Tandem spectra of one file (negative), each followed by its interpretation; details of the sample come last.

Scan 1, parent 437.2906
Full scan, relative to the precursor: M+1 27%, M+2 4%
strong (>30%): 59.0139 [C2H3O2-] 201.0715 202.0788 203.0870
weak (<5%): 175.0475 180.1791
The ion is best explained as C25H41O6-. It comes off at 0.3 min. CE 40.

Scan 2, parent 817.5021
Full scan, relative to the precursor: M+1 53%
strong (>30%): 279.2336 [C18H31O2-] 303.2336 [C20H31O2-] 327.2337 [C22H31O2-]
medium (5-30%): 59.0140 [C2H3O2-] 78.9592 [O3P-] 152.9962 [C3H6O5P-] 202.0788 203.0875 283.2437 [C21H31-] 817.5034 [C46H74O10P- (precursor)]
weak (<5%): 201.0718 229.1968 259.2435
phosphatidylglycerol (or its isomer BMP); PG 40:8; C46H75O10P; [M-H]-. Sum composition; the individual chains are not resolved. It comes off at 0.4 min. CE 40.

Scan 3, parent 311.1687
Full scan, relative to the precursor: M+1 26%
strong (>30%): 183.0123 [C8H7O3S-] 311.1690 [C17H27O3S- (precursor)]
weak (<5%): 170.0045 184.0199 [C8H8O3S-•] 197.0279 [C9H9O3S-] 198.0356 201.0714 202.0788 203.0869
C17H27O3S-; most likely C17H28O3S as [M-H]-. No structure assigned. Likely class: Benzene and substituted derivatives. Confidence 0.98. It comes off at 0.4 min. CE 40.
Structure candidates for C17H28O3S [M-H]-, most likely first: 4-undecan-3-ylbenzenesulfonic acid, CCCCCCCCC(CC)c1ccc(S(=O)(=O)O)cc1 (0.13) | 4-undecan-6-ylbenzenesulfonic acid, CCCCCC(CCCCC)c1ccc(S(=O)(=O)O)cc1 (0.11) | C11-LAS, CCCCCCC(CCCC)c1ccc(S(=O)(=O)O)cc1 (0.07) | 4-undecan-2-ylbenzenesulfonic acid, CCCCCCCCCC(C)c1ccc(S(=O)(=O)O)cc1 (0.07) | none of these (0.62)

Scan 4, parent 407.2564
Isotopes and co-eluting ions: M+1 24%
strong (>30%): 78.9590 [O3P-] 110.9852 [CH4O4P-] 167.0114 [C4H8O5P-] 407.2566 [C20H40O6P- (precursor)]
medium (5-30%): 202.0788 203.0866 239.2379 [C16H31O-]
weak (<5%): 59.0138 104.9746 137.0010 201.0716 237.2230 375.2315
The ion is C20H40O6P-. Confidence 0.95. It comes off at 0.4 min. CE 40.

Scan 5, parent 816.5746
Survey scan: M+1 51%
strong (>30%): 255.2332 [C16H31O2-] 279.2332 [C18H31O2-] 742.5397 [C41H77NO8P-]
medium (5-30%): 59.0139 [C2H3O2-] 78.9591 [O3P-] 202.0788 203.0871 253.2176 [C16H29O2-] 281.2487 [C18H33O2-]
weak (<5%): 168.0432 [C4H11NO4P-] 201.0714 224.0691 480.3083
Level 3: PC 16:0_18:2 | C42H80NO8P | [M+CH3COO]-. It comes off at 0.4 min. CE 40.

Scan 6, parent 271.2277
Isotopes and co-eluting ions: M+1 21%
strong (>30%): 225.2225 [C15H29O-] 271.2279 [C16H31O3- (precursor)]
medium (5-30%): 202.0788 203.0868
weak (<5%): 59.0138 [C2H3O2-] 201.0714 223.2066 [C15H27O-] 253.2174
The ion is C16H31O3-. Likely class: Fatty Acyls. Confidence 1.00. It comes off at 0.4 min. CE 40.

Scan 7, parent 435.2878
strong (>30%): 78.9590 [O3P-] 110.9853 [CH4O4P-] 435.2905 [C22H44O6P- (precursor)]
medium (5-30%): 167.0115 [C4H8O5P-] 202.0788 203.0868 267.2692 [C18H35O-] 403.2624 [C21H40O5P-]
weak (<5%): 79.9573 124.0074 201.0710
C22H44O6P-; most likely C22H45O6P as [M-H]-. No structure assigned. Confidence 0.96. It comes off at 0.4 min. CE 40.
Structure candidates for C22H45O6P [M-H]-, most likely first: CCCCCCCCCCCCCCCCC=COCC(O)COP(=O)(O)OC (in silico) (0.12) | none of these (0.88)

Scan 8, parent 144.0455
strong (>30%): 144.0454 [C9H6NO- (precursor)]
weak (<5%): 99.9260 116.0506 [C8H6N-] 117.0205 126.0346
C9H6NO-; most likely C9H7NO as [M-H]-. No structure assigned. Confidence 0.97. It comes off at 0.4 min. CE 40.
Structure candidates for C9H7NO [M-H]-, most likely first: Indole-3-carboxaldehyde, O=Cc1c[nH]c2ccccc12 (0.41) | none of these (0.59)

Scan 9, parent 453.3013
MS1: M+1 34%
strong (>30%): 453.3009 [C29H41O4- (precursor)]
medium (5-30%): 202.0788 203.0869 393.2802 [C27H37O2-] 409.3110 [C28H41O2-]
weak (<5%): 83.0502 [C5H7O-] 123.0819 [C8H11O-] 201.0708 255.2322 [C16H31O2-] 285.2740 353.2479 [C24H33O2-] 391.3041 407.2947 [C28H39O2-]
The ion is C29H41O4-. Confidence 0.98. It comes off at 0.5 min. CE 40.

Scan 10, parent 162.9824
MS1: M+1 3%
strong (>30%): 118.9925 [C2F5-]
weak (<5%): 135.0430 162.9822 [C3F5O2- (precursor)]
Best structure, with high confidence: PFPrA, O=C(O)C(F)(F)C(F)(F)F (C3HF5O2, [M-H]-). Likely class: Alkyl halides. Confidence 0.94. It comes off at 0.5 min. CE 40.
Structure candidates for C3HF5O2 [M-H]-, most likely first: PFPrA, O=C(O)C(F)(F)C(F)(F)F (0.94) | none of these (0.06)

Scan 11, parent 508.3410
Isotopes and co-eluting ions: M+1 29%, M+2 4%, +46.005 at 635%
strong (>30%): 283.2644 [C18H35O2-]
medium (5-30%): 78.9591 [O3P-] 224.0695 [C7H15NO5P-] 508.3427 [C25H51NO7P- (precursor)]
weak (<5%): 152.9959 168.0433 202.0788 203.0870 280.2368
The ion is C25H51NO7P-. Likely class: Glycerophospholipids. Confidence 1.00. It comes off at 0.5 min. CE 40.

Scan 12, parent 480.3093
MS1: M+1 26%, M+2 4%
strong (>30%): 255.2332 [C16H31O2-]
medium (5-30%): 78.9591 [O3P-] 224.0696 [C7H15NO5P-] 480.3104 [C23H47NO7P- (precursor)]
weak (<5%): 152.9961 168.0434 202.0788 203.0871 283.2647
The ion is C23H47NO7P-. Likely class: Glycerophospholipids. Confidence 1.00. It comes off at 0.5 min. CE 40.

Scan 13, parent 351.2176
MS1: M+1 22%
strong (>30%): 202.0788 203.0869 333.2075 [C20H29O4-]
medium (5-30%): 57.0347 [C3H5O-] 59.0138 [C2H3O2-] 71.0139 [C3H3O2-] 109.0660 [C7H9O-] 113.0972 [C7H13O-] 163.1131 [C11H15O-] 175.1129 [C12H15O-] 191.1441 [C13H19O-] 201.0713 207.1027 [C12H15O3-] 235.1337 [C14H19O3-] 315.1958 351.2213 [C20H31O5- (precursor)]
weak (<5%): 81.0349 83.0501 121.0662 [C8H9O-] 137.0970 203.1111 204.1163 206.1320 217.1238 271.2079
C20H31O5-; most likely C20H32O5 as [M-H]-. No structure assigned. Likely class: Fatty Acyls. Confidence 0.96. It comes off at 0.5 min. CE 40.
Structure candidates for C20H32O5 [M-H]-, most likely first: 13,14-dihydro-15-keto Prostaglandin E2, CCCCCC(=O)CCC1C(O)CC(=O)C1CC=CCCCC(=O)O (0.22) | none of these (0.78)

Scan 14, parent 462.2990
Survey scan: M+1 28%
strong (>30%): 78.9590 [O3P-] 462.2990 [C23H45NO6P- (precursor)]
medium (5-30%): 140.0119 [C2H7NO4P-] 196.0380 [C5H11NO5P-] 202.0788 203.0868 265.2537 [C18H33O-]
weak (<5%): 122.0012 152.9959 [C3H6O5P-] 201.0715 401.2440
C23H45NO6P-; most likely C23H46NO6P as [M-H]-. No structure assigned. Likely class: Glycerophospholipids. Confidence 0.99. It comes off at 0.5 min. CE 40.

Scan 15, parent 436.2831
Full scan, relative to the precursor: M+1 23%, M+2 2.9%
strong (>30%): 78.9591 [O3P-] 140.0119 [C2H7NO4P-] 436.2834 [C21H43NO6P- (precursor)]
medium (5-30%): 196.0381 [C5H11NO5P-] 202.0788 203.0869 239.2380 [C16H31O-]
weak (<5%): 122.0016 137.0012 152.9960 [C3H6O5P-] 201.0715 237.2223 375.2318 [C19H36O5P-]
The ion is C21H43NO6P-. Likely class: Glycerophospholipids. Confidence 1.00. It comes off at 0.6 min. CE 40.

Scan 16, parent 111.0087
strong (>30%): 55.0189 [C3H3O-] 83.0138 [C4H3O2-] 111.0089 [C5H3O3- (precursor)]
medium (5-30%): 65.9996 82.9433
C5H3O3-; most likely C5H4O3 as [M-H]-. No structure assigned. Confidence 0.96. It comes off at 0.6 min. CE 30.
Structure candidates for C5H4O3 [M-H]-, most likely first: 2-hydroxyfuran-3-carbaldehyde, O=Cc1ccoc1O (0.12) | 4-hydroxyfuran-2-carbaldehyde, O=Cc1cc(O)co1 (0.11) | 3-hydroxy-2H-pyran-2-one, O=c1occcc1O (0.09) | 3-hydroxyfuran-2-carbaldehyde, O=Cc1occc1O (0.06) | 5-hydroxycyclopent-3-ene-1,2-dione, O=C1C=CC(O)C1=O (in silico) (0.05) | none of these (0.57)

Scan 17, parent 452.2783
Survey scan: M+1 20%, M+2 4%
strong (>30%): 255.2334 [C16H31O2-]
medium (5-30%): 78.9592 [O3P-] 140.0120 [C2H7NO4P-] 196.0383 [C5H11NO5P-] 202.0788 203.0869 452.2787 [C21H43NO7P- (precursor)]
weak (<5%): 201.0713 214.0490 227.2019 [C14H27O2-]
Level 3: LPE 16:0 | C21H44NO7P | [M-H]-. It comes off at 0.6 min. CE 40.

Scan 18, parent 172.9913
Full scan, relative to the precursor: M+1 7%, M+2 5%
strong (>30%): 93.0346 [C6H5O- (*Oc1ccccc1)] 172.9915 [C6H5O4S- (precursor)]
medium (5-30%): 79.9574
Best structure, with high confidence: Phenylsulfate, O=S(=O)(O)Oc1ccccc1 (C6H6O4S, [M-H]-). Likely class: Organic sulfuric acids and derivatives. Confidence 0.91. It comes off at 0.6 min. CE 40.
Structure candidates for C6H6O4S [M-H]-, most likely first: Phenylsulfate, O=S(=O)(O)Oc1ccccc1 (0.91) | none of these (0.09)

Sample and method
Mass spectrometer: Thermo Orbitrap Exploris 120
Preparation in this study: Colon (25 mg) homogenised in cold 80% methanol, dried, reconstituted; HILIC ( Premier ZHILIC) on Orbitrap Exploris 120, negative ESI, m/z 70-1050, pooled QC runs.
Run type: pooled QC
Sample: material: Colon; chromatography: HILIC; Premier ZHILIC column (2.1 × 100 mm, 1.7 μm)
Data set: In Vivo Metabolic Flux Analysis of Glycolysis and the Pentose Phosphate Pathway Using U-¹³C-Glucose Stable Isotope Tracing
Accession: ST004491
